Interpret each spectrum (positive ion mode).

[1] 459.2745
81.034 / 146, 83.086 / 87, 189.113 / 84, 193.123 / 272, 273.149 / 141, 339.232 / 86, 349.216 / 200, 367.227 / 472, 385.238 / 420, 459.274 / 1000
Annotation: The ion is C27H39O6+. Observed at 5.9 min.
Assigned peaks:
- m/z 81.034 C5H5O+
- m/z 83.086 C6H11+
- m/z 189.113 C9H17O4+
- m/z 193.123 C12H17O2+
- m/z 273.149 C17H21O3+
- m/z 339.232 C23H31O2+
- m/z 349.216 C24H29O2+
- m/z 367.227 C24H31O3+ loss of C3H8O3
- m/z 385.238 C24H33O4+ loss of C3H6O2
- m/z 459.274 C27H39O6+ (precursor)

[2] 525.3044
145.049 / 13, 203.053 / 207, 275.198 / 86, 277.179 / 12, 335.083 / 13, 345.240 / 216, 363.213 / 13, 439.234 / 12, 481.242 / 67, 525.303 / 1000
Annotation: Ion C26H46NaO9+, likely [M+Na]+ of C26H46O9; structure open. Likely class: Prenol lipids. Observed at 5.6 min.
Assigned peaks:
- m/z 145.049 C6H9O4+
- m/z 203.053 C6H12NaO6+
- m/z 275.198 C16H28NaO2+
- m/z 345.240 C20H34NaO3+
- m/z 363.213 C19H32NaO5+
- m/z 481.242 C23H38NaO9+ loss of C3H8
- m/z 525.303 C26H46NaO9+ (precursor)

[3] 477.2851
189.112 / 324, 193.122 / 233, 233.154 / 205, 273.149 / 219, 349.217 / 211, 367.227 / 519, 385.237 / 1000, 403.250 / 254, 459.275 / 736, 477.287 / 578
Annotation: The ion is C27H41O7+. Observed at 6.0 min.
Assigned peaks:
- m/z 189.112 C9H17O4+
- m/z 193.122 C12H17O2+
- m/z 233.154 C15H21O2+
- m/z 273.149 C17H21O3+
- m/z 349.217 C24H29O2+
- m/z 367.227 C24H31O3+
- m/z 385.237 C24H33O4+ loss of C3H8O3
- m/z 403.250 C24H35O5+ loss of C3H6O2
- m/z 459.275 C27H39O6+ loss of H2O
- m/z 477.287 C27H41O7+ (precursor)

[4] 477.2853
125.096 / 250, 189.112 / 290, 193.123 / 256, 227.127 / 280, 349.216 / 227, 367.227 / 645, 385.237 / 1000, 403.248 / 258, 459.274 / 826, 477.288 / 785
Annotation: The ion is C27H41O7+. Observed at 6.0 min.
Assigned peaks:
- m/z 125.096 C8H13O+
- m/z 189.112 C9H17O4+
- m/z 193.123 C12H17O2+
- m/z 227.127 C12H19O4+
- m/z 349.216 C24H29O2+
- m/z 367.227 C24H31O3+
- m/z 385.237 C24H33O4+ loss of C3H8O3
- m/z 403.248 C24H35O5+ loss of C3H6O2
- m/z 459.274 C27H39O6+ loss of H2O
- m/z 477.288 C27H41O7+ (precursor)

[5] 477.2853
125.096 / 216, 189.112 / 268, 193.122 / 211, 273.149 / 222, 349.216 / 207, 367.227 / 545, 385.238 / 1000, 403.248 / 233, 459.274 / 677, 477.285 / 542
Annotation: The ion is C27H41O7+. Observed at 5.9 min.
Assigned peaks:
- m/z 125.096 C8H13O+
- m/z 189.112 C9H17O4+
- m/z 193.122 C12H17O2+
- m/z 273.149 C17H21O3+
- m/z 349.216 C24H29O2+
- m/z 367.227 C24H31O3+
- m/z 385.238 C24H33O4+ loss of C3H8O3
- m/z 403.248 C24H35O5+ loss of C3H6O2
- m/z 459.274 C27H39O6+ loss of H2O
- m/z 477.285 C27H41O7+ (precursor)

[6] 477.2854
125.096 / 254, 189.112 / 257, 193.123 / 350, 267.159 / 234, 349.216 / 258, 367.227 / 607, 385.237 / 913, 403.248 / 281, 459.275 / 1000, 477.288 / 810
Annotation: The ion is C27H41O7+. Observed at 5.6 min.
Assigned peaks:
- m/z 125.096 C8H13O+
- m/z 189.112 C9H17O4+
- m/z 193.123 C12H17O2+
- m/z 267.159 C15H23O4+
- m/z 349.216 C24H29O2+
- m/z 367.227 C24H31O3+
- m/z 385.237 C24H33O4+ loss of C3H8O3
- m/z 403.248 C24H35O5+ loss of C3H6O2
- m/z 459.275 C27H39O6+ loss of H2O
- m/z 477.288 C27H41O7+ (precursor)

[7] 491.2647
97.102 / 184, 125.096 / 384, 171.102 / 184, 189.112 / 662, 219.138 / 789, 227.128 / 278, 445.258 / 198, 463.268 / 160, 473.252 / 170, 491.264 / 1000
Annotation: Best ion formula, uncertain: C27H39O8+. Observed at 6.0 min.
Assigned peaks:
- m/z 97.102 C7H13+
- m/z 125.096 C8H13O+
- m/z 171.102 C9H15O3+
- m/z 189.112 C9H17O4+
- m/z 219.138 C14H19O2+
- m/z 227.128 C12H19O4+
- m/z 445.258 C26H37O6+ loss of CH2O2
- m/z 463.268 C26H39O7+ loss of CO
- m/z 473.252 C27H37O7+ loss of H2O
- m/z 491.264 C27H39O8+ (precursor)

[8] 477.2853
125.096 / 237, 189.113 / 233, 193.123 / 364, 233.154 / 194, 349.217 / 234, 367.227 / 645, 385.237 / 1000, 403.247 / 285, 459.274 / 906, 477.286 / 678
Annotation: The ion is C27H41O7+. Observed at 6.1 min.
Assigned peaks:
- m/z 125.096 C8H13O+
- m/z 189.113 C9H17O4+
- m/z 193.123 C12H17O2+
- m/z 233.154 C15H21O2+
- m/z 349.217 C24H29O2+
- m/z 367.227 C24H31O3+
- m/z 385.237 C24H33O4+ loss of C3H8O3
- m/z 403.247 C24H35O5+ loss of C3H6O2
- m/z 459.274 C27H39O6+ loss of H2O
- m/z 477.286 C27H41O7+ (precursor)

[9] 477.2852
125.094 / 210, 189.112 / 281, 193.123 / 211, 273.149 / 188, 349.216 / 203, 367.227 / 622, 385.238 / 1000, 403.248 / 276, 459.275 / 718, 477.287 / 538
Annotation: The ion is C27H41O7+. Observed at 5.5 min.
Assigned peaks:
- m/z 189.112 C9H17O4+
- m/z 193.123 C12H17O2+
- m/z 273.149 C17H21O3+
- m/z 349.216 C24H29O2+
- m/z 367.227 C24H31O3+
- m/z 385.238 C24H33O4+ loss of C3H8O3
- m/z 403.248 C24H35O5+ loss of C3H6O2
- m/z 459.275 C27H39O6+ loss of H2O
- m/z 477.287 C27H41O7+ (precursor)

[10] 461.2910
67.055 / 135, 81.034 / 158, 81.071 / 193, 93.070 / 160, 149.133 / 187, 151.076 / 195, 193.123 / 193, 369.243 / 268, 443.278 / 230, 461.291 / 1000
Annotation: Best ion formula, uncertain: C27H41O6+. Observed at 5.7 min.
Assigned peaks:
- m/z 67.055 C5H7+
- m/z 81.034 C5H5O+
- m/z 81.071 C6H9+
- m/z 93.070 C7H9+
- m/z 149.133 C11H17+
- m/z 151.076 C9H11O2+
- m/z 193.123 C12H17O2+
- m/z 369.243 C24H33O3+ loss of C3H8O3
- m/z 443.278 C27H39O5+ loss of H2O
- m/z 461.291 C27H41O6+ (precursor)

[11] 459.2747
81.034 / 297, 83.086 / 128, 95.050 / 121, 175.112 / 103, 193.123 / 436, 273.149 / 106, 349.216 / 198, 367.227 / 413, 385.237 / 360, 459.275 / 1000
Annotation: The ion is C27H39O6+. Observed at 5.5 min.
Assigned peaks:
- m/z 81.034 C5H5O+
- m/z 83.086 C6H11+
- m/z 95.050 C6H7O+
- m/z 175.112 C12H15O+
- m/z 193.123 C12H17O2+
- m/z 273.149 C17H21O3+
- m/z 349.216 C24H29O2+
- m/z 367.227 C24H31O3+ loss of C3H8O3
- m/z 385.237 C24H33O4+ loss of C3H6O2
- m/z 459.275 C27H39O6+ (precursor)

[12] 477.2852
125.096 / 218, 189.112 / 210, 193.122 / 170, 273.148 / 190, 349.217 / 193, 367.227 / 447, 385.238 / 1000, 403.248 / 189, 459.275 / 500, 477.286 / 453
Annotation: The ion is C27H41O7+. Observed at 5.8 min.
Assigned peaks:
- m/z 125.096 C8H13O+
- m/z 189.112 C9H17O4+
- m/z 193.122 C12H17O2+
- m/z 273.148 C17H21O3+
- m/z 349.217 C24H29O2+
- m/z 367.227 C24H31O3+
- m/z 385.238 C24H33O4+ loss of C3H8O3
- m/z 403.248 C24H35O5+ loss of C3H6O2
- m/z 459.275 C27H39O6+ loss of H2O
- m/z 477.286 C27H41O7+ (precursor)

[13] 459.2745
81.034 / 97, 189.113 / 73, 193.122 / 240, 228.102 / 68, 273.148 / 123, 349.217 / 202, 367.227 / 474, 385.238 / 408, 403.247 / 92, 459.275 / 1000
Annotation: The ion is C27H39O6+. Observed at 5.5 min.
Assigned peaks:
- m/z 81.034 C5H5O+
- m/z 189.113 C9H17O4+
- m/z 193.122 C12H17O2+
- m/z 273.148 C17H21O3+
- m/z 349.217 C24H29O2+
- m/z 367.227 C24H31O3+ loss of C3H8O3
- m/z 385.238 C24H33O4+ loss of C3H6O2
- m/z 403.247 C24H35O5+ loss of C3H4O
- m/z 459.275 C27H39O6+ (precursor)

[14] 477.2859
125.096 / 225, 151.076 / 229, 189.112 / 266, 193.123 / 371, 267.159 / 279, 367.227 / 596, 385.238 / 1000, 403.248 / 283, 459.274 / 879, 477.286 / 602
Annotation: The ion is C27H41O7+. Observed at 5.9 min.
Assigned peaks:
- m/z 125.096 C8H13O+
- m/z 151.076 C9H11O2+
- m/z 189.112 C9H17O4+
- m/z 193.123 C12H17O2+
- m/z 267.159 C15H23O4+
- m/z 367.227 C24H31O3+
- m/z 385.238 C24H33O4+ loss of C3H8O3
- m/z 403.248 C24H35O5+ loss of C3H6O2
- m/z 459.274 C27H39O6+ loss of H2O
- m/z 477.286 C27H41O7+ (precursor)

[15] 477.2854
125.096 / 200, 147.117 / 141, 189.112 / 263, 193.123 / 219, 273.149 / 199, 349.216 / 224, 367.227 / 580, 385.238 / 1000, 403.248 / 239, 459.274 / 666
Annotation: The ion is C27H41O7+. Observed at 5.5 min.
Assigned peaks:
- m/z 125.096 C8H13O+
- m/z 147.117 C11H15+
- m/z 189.112 C9H17O4+
- m/z 193.123 C12H17O2+
- m/z 273.149 C17H21O3+
- m/z 349.216 C24H29O2+
- m/z 367.227 C24H31O3+
- m/z 385.238 C24H33O4+ loss of C3H8O3
- m/z 403.248 C24H35O5+ loss of C3H6O2
- m/z 459.274 C27H39O6+ loss of H2O

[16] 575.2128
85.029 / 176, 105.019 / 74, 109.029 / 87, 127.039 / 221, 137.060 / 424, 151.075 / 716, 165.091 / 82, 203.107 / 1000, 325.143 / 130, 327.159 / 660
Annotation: The ion is C29H35O12+. Observed at 6.0 min.
Assigned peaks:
- m/z 85.029 C4H5O2+
- m/z 105.019 C3H5O4+
- m/z 109.029 C6H5O2+
- m/z 127.039 C6H7O3+
- m/z 137.060 C8H9O2+
- m/z 151.075 C9H11O2+
- m/z 165.091 C10H13O2+
- m/z 203.107 C13H15O2+
- m/z 325.143 C20H21O4+
- m/z 327.159 C20H23O4+

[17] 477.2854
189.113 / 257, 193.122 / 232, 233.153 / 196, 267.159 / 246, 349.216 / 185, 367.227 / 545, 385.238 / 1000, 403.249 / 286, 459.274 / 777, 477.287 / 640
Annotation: The ion is C27H41O7+. Observed at 6.0 min.
Assigned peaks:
- m/z 189.113 C9H17O4+
- m/z 193.122 C12H17O2+
- m/z 233.153 C15H21O2+
- m/z 267.159 C15H23O4+
- m/z 349.216 C24H29O2+
- m/z 367.227 C24H31O3+
- m/z 385.238 C24H33O4+ loss of C3H8O3
- m/z 403.249 C24H35O5+ loss of C3H6O2
- m/z 459.274 C27H39O6+ loss of H2O
- m/z 477.287 C27H41O7+ (precursor)

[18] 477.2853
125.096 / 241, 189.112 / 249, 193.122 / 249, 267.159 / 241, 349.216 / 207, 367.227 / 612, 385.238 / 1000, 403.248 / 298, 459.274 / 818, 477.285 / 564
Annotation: The ion is C27H41O7+. Observed at 5.9 min.
Assigned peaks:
- m/z 125.096 C8H13O+
- m/z 189.112 C9H17O4+
- m/z 193.122 C12H17O2+
- m/z 267.159 C15H23O4+
- m/z 349.216 C24H29O2+
- m/z 367.227 C24H31O3+
- m/z 385.238 C24H33O4+ loss of C3H8O3
- m/z 403.248 C24H35O5+ loss of C3H6O2
- m/z 459.274 C27H39O6+ loss of H2O
- m/z 477.285 C27H41O7+ (precursor)

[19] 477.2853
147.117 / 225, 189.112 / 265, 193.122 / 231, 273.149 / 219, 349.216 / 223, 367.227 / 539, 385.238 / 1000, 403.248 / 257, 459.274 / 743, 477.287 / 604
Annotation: The ion is C27H41O7+. Observed at 6.0 min.
Assigned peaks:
- m/z 147.117 C11H15+
- m/z 189.112 C9H17O4+
- m/z 193.122 C12H17O2+
- m/z 273.149 C17H21O3+
- m/z 349.216 C24H29O2+
- m/z 367.227 C24H31O3+
- m/z 385.238 C24H33O4+ loss of C3H8O3
- m/z 403.248 C24H35O5+ loss of C3H6O2
- m/z 459.274 C27H39O6+ loss of H2O
- m/z 477.287 C27H41O7+ (precursor)

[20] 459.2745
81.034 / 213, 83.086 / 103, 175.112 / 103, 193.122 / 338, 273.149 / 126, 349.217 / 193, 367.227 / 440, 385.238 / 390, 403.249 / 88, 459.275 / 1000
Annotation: The ion is C27H39O6+. Observed at 5.5 min.
Assigned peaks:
- m/z 81.034 C5H5O+
- m/z 83.086 C6H11+
- m/z 175.112 C12H15O+
- m/z 193.122 C12H17O2+
- m/z 273.149 C17H21O3+
- m/z 349.217 C24H29O2+
- m/z 367.227 C24H31O3+ loss of C3H8O3
- m/z 385.238 C24H33O4+ loss of C3H6O2
- m/z 403.249 C24H35O5+ loss of C3H4O
- m/z 459.275 C27H39O6+ (precursor)

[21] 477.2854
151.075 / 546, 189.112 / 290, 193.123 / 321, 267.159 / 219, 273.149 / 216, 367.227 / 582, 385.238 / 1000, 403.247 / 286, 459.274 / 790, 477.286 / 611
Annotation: The ion is C27H41O7+. Observed at 5.9 min.
Assigned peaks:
- m/z 151.075 C9H11O2+
- m/z 189.112 C9H17O4+
- m/z 193.123 C12H17O2+
- m/z 267.159 C15H23O4+
- m/z 273.149 C17H21O3+
- m/z 367.227 C24H31O3+
- m/z 385.238 C24H33O4+ loss of C3H8O3
- m/z 403.247 C24H35O5+ loss of C3H6O2
- m/z 459.274 C27H39O6+ loss of H2O
- m/z 477.286 C27H41O7+ (precursor)

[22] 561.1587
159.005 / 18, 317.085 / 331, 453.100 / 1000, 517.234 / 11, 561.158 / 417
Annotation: Ion C25H30NaO13+, likely [M+Na]+ of C25H30O13; structure open. Observed at 5.6 min.
Assigned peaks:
- m/z 317.085 C11H18NaO9+
- m/z 453.100 C18H22NaO12+
- m/z 561.158 C25H30NaO13+ (precursor)

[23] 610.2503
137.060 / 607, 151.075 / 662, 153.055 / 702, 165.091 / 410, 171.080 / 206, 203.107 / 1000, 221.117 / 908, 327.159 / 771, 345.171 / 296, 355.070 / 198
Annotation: Ion C29H40NO13+, likely [M+NH4]+ of C29H36O13; structure open. Likely class: Lignan glycosides. Observed at 6.1 min.
Assigned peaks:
- m/z 137.060 C8H9O2+
- m/z 151.075 C9H11O2+
- m/z 153.055 C8H9O3+
- m/z 165.091 C10H13O2+
- m/z 171.080 C12H11O+
- m/z 203.107 C13H15O2+
- m/z 221.117 C13H17O3+
- m/z 327.159 C20H23O4+
- m/z 345.171 C20H25O5+

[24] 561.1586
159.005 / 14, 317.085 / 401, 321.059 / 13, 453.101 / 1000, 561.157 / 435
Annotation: Ion C25H30NaO13+, likely [M+Na]+ of C25H30O13; structure open. Observed at 5.5 min.
Assigned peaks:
- m/z 317.085 C11H18NaO9+
- m/z 453.101 C18H22NaO12+
- m/z 561.157 C25H30NaO13+ (precursor)

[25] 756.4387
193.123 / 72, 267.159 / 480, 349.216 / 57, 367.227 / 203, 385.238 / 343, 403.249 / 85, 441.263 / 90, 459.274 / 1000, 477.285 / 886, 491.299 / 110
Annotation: Not annotated. Observed at 5.9 min.

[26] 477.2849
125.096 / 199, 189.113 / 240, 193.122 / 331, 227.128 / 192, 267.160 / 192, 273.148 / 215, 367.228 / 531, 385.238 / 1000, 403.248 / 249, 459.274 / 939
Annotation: The ion is C27H41O7+. Observed at 5.7 min.
Assigned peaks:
- m/z 125.096 C8H13O+
- m/z 189.113 C9H17O4+
- m/z 193.122 C12H17O2+
- m/z 227.128 C12H19O4+
- m/z 267.160 C15H23O4+
- m/z 273.148 C17H21O3+
- m/z 367.228 C24H31O3+
- m/z 385.238 C24H33O4+ loss of C3H8O3
- m/z 403.248 C24H35O5+ loss of C3H6O2
- m/z 459.274 C27H39O6+ loss of H2O

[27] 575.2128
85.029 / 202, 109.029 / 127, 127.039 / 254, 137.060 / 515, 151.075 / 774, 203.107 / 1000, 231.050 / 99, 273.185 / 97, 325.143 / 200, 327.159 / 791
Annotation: The ion is C29H35O12+. Observed at 6.0 min.
Assigned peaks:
- m/z 85.029 C4H5O2+
- m/z 109.029 C6H5O2+
- m/z 127.039 C6H7O3+
- m/z 137.060 C8H9O2+
- m/z 151.075 C9H11O2+
- m/z 203.107 C13H15O2+
- m/z 231.050 C9H11O7+
- m/z 273.185 C18H25O2+
- m/z 325.143 C20H21O4+
- m/z 327.159 C20H23O4+

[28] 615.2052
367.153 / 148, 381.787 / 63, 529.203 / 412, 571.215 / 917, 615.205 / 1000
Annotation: Ion C29H36NaO13+, likely [M+Na]+ of C29H36O13; structure open. Observed at 6.0 min.
Assigned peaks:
- m/z 529.203 C26H34NaO10+ loss of C3H2O3
- m/z 571.215 C28H36NaO11+ loss of CO2
- m/z 615.205 C29H36NaO13+ (precursor)

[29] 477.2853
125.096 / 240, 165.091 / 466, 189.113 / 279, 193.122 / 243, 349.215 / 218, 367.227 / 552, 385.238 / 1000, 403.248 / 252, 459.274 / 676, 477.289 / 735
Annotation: No annotation. Observed at 5.9 min.

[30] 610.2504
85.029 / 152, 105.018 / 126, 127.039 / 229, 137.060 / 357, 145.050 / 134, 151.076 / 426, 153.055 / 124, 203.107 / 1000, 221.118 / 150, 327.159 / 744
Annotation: Ion C29H40NO13+, likely [M+NH4]+ of C29H36O13; structure open. Likely class: Lignan glycosides. Observed at 6.0 min.
Assigned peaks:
- m/z 85.029 C4H5O2+
- m/z 105.018 C3H5O4+
- m/z 127.039 C6H7O3+
- m/z 137.060 C8H9O2+
- m/z 145.050 C6H9O4+
- m/z 151.076 C9H11O2+
- m/z 153.055 C8H9O3+
- m/z 203.107 C13H15O2+
- m/z 221.118 C13H17O3+
- m/z 327.159 C20H23O4+

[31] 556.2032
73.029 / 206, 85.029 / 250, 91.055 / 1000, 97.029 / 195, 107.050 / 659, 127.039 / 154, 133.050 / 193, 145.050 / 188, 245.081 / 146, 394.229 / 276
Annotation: Ion C25H34NO13+, likely [M+NH4]+ of C25H30O13; structure open. Observed at 5.5 min.
Assigned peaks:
- m/z 73.029 C3H5O2+
- m/z 85.029 C4H5O2+
- m/z 91.055 C7H7+
- m/z 97.029 C5H5O2+
- m/z 107.050 C7H7O+
- m/z 127.039 C6H7O3+
- m/z 133.050 C5H9O4+
- m/z 145.050 C6H9O4+
- m/z 245.081 C14H13O4+
Ranked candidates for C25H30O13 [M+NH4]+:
- O=C(OCc1ccccc1)c1cc(O)ccc1OC1OC(COC2OCC(O)C(O)C2O)C(O)C(O)C1O (in silico), p=0.08
- O=C(OCc1ccccc1)c1c(O)cccc1OC1OC(COC2OCC(O)C(O)C2O)C(O)C(O)C1O (in silico), p=0.05
- O=C(OCc1ccccc1)c1ccc(OC2OC(COC3OCC(O)C(O)C3O)C(O)C(O)C2O)cc1O, p=0.04
- none of these, p=0.83

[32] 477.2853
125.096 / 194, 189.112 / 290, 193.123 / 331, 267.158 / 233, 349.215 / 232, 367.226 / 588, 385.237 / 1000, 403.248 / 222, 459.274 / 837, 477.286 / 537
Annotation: The ion is C27H41O7+. Observed at 5.6 min.
Assigned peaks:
- m/z 125.096 C8H13O+
- m/z 189.112 C9H17O4+
- m/z 193.123 C12H17O2+
- m/z 349.215 C24H29O2+
- m/z 367.226 C24H31O3+
- m/z 385.237 C24H33O4+ loss of C3H8O3
- m/z 403.248 C24H35O5+ loss of C3H6O2
- m/z 459.274 C27H39O6+ loss of H2O
- m/z 477.286 C27H41O7+ (precursor)

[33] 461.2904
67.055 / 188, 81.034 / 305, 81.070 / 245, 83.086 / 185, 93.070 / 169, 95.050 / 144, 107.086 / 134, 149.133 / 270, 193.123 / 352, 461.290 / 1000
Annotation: Best ion formula, uncertain: C27H41O6+. Observed at 5.8 min.
Assigned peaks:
- m/z 67.055 C5H7+
- m/z 81.034 C5H5O+
- m/z 81.070 C6H9+
- m/z 83.086 C6H11+
- m/z 93.070 C7H9+
- m/z 95.050 C6H7O+
- m/z 107.086 C8H11+
- m/z 149.133 C11H17+
- m/z 193.123 C12H17O2+
- m/z 461.290 C27H41O6+ (precursor)

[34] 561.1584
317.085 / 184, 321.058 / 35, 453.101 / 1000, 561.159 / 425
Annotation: Ion C25H30NaO13+, likely [M+Na]+ of C25H30O13; structure open. Observed at 5.5 min.
Assigned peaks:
- m/z 317.085 C11H18NaO9+
- m/z 453.101 C18H22NaO12+
- m/z 561.159 C25H30NaO13+ (precursor)

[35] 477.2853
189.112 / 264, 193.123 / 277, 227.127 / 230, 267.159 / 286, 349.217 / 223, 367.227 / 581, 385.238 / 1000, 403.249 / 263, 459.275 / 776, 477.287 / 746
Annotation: The ion is C27H41O7+. Observed at 6.1 min.
Assigned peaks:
- m/z 189.112 C9H17O4+
- m/z 193.123 C12H17O2+
- m/z 227.127 C12H19O4+
- m/z 267.159 C15H23O4+
- m/z 349.217 C24H29O2+
- m/z 367.227 C24H31O3+
- m/z 385.238 C24H33O4+ loss of C3H8O3
- m/z 403.249 C24H35O5+ loss of C3H6O2
- m/z 459.275 C27H39O6+ loss of H2O
- m/z 477.287 C27H41O7+ (precursor)

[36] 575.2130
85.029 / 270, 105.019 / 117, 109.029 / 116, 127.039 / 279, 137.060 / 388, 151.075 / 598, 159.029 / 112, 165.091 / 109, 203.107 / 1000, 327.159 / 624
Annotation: The ion is C29H35O12+. Observed at 6.0 min.
Assigned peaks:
- m/z 85.029 C4H5O2+
- m/z 105.019 C3H5O4+
- m/z 109.029 C6H5O2+
- m/z 127.039 C6H7O3+
- m/z 137.060 C8H9O2+
- m/z 151.075 C9H11O2+
- m/z 159.029 C6H7O5+
- m/z 165.091 C10H13O2+
- m/z 203.107 C13H15O2+
- m/z 327.159 C20H23O4+

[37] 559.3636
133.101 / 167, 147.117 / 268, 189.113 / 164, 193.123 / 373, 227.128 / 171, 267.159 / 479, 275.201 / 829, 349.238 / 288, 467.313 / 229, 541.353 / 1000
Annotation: Best ion formula, uncertain: C33H51O7+. Observed at 5.7 min.
Assigned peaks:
- m/z 133.101 C10H13+
- m/z 147.117 C11H15+
- m/z 189.113 C9H17O4+
- m/z 193.123 C12H17O2+
- m/z 227.128 C12H19O4+
- m/z 267.159 C15H23O4+
- m/z 275.201 C18H27O2+
- m/z 349.238 C21H33O4+
- m/z 541.353 C33H49O6+ loss of H2O

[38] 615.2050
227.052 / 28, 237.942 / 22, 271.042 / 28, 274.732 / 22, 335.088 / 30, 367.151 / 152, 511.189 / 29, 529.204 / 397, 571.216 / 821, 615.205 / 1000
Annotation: Ion C29H36NaO13+, likely [M+Na]+ of C29H36O13; structure open. Observed at 6.0 min.
Assigned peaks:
- m/z 367.151 C20H24NaO5+
- m/z 529.204 C26H34NaO10+ loss of C3H2O3
- m/z 571.216 C28H36NaO11+ loss of CO2
- m/z 615.205 C29H36NaO13+ (precursor)

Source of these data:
Organism: Quercus rubra
Instrument: Orbitrap Fusion
Study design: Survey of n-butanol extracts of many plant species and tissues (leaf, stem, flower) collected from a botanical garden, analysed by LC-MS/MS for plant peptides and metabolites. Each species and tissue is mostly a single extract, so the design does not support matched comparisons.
Material: leaf
Setting: botanical garden, adult live plants
Study: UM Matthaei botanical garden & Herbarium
Keywords: Plant peptides
MassIVE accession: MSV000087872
